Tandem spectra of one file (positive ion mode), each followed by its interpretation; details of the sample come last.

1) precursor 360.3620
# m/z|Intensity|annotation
58.065|74.3|C3H8N+
65.037|4.6|
91.054|100.0|C7H7+
149.132|4.1|C11H17+
195.914|5.3|
268.299|37.1|C18H38N+
269.305|7.6|
360.359|34.4|C25H46N+ (precursor)
Call: [M]+ of C25H46N: Cetalkonium, CCCCCCCCCCCCCCCC[N+](C)(C)Cc1ccccc1, or an isomer much like it. (p = 0.94). RT 6.2 min.
Ranked candidates for C25H46N [M]+: 0.94 Cetalkonium, CCCCCCCCCCCCCCCC[N+](C)(C)Cc1ccccc1; 0.06 not listed

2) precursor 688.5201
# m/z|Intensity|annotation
87.043|9.9|C4H7O2+
89.059|87.5|C4H9O2+
133.086|100.0|C6H13O3+
134.088|13.9|
177.112|44.3|C8H17O4+
221.141|10.2|C13H19NO2+•
265.165|6.8|C12H25O6+
503.307|19.7|C22H47O12+
504.307|14.8|
688.517|8.9|C34H74NO12+ (precursor)
Call: C34H74NO12+; most likely C34H70O12 as [M+NH4]+. No structure assigned. (p = 0.87). RT 6.7 min.
Ranked candidates for C34H70O12 [M+NH4]+: 0.36 CCCCCCCCCCCCOCCOCCOCCOCCOCCOCCOCCOCCOCCOCCOCCO; 0.04 CCCCCCCCCCC(C)OCCOCCOCCOCCOCCOCCOCCOCCOCCOCCOCCO (in silico); 0.60 not listed

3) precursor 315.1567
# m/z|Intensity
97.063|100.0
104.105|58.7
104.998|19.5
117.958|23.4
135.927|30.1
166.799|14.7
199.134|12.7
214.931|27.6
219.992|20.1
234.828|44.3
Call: Unassigned. RT 7.0 min.

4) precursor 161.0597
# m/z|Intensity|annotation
75.024|23.1|
77.038|100.0|C6H5+
79.054|41.7|C6H7+
89.037|12.5|
90.046|94.0|C7H6+•
91.050|25.4|
103.054|45.4|C8H7+
105.068|11.4|
118.041|68.9|C8H6O+•
133.064|53.1|C9H9O+
Call: Ion formula C10H9O2+; adduct and structure open. (p = 0.96). RT 7.7 min.

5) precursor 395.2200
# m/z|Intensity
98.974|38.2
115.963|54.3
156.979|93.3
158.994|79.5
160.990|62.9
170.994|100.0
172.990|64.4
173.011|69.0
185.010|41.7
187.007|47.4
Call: Unassigned. RT 8.5 min.

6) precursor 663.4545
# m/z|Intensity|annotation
121.014|40.2|
373.296|43.3|
439.202|21.8|C26H32O4P+
495.265|76.3|C30H40O4P+
496.270|34.4|
551.330|100.0|C34H48O4P+
552.330|38.1|
607.389|76.8|C38H56O4P+
608.393|29.3|
663.459|22.8|C42H64O4P+ (precursor)
Call: [M+H]+ of C42H63O4P. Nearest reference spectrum Tris(2,4-di-tert-butylphenyl)phosphate, CC(C)(C)c1ccc(OP(=O)(Oc2ccc(C(C)(C)C)cc2C(C)(C)C)Oc2ccc(C(C)(C)C)cc2C(C)(C)C)c(C(C)(C)C)c1; the fit is partial, so an isomer is as likely. RT 8.9 min.

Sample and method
Organism: Mus musculus
Instrument: 1200 series LC/MSD SL
Preparation in this study: Acetonitrile extraction of agarose co-culture of murine fallopian tube cells and ovarian tissue; LC-MS/MS on an Agilent 1200 series LC/MSD SL.
Material: co-culture of fallopian tube cells and ovarian tissue in agarose
Extract: acetonitrile
Data set: Norepinephrine extraction from mouse ovary
Tags: Norepinephrine, Ovary, Fallopian tube, Neurotransmitters, Catecholamines
Accession: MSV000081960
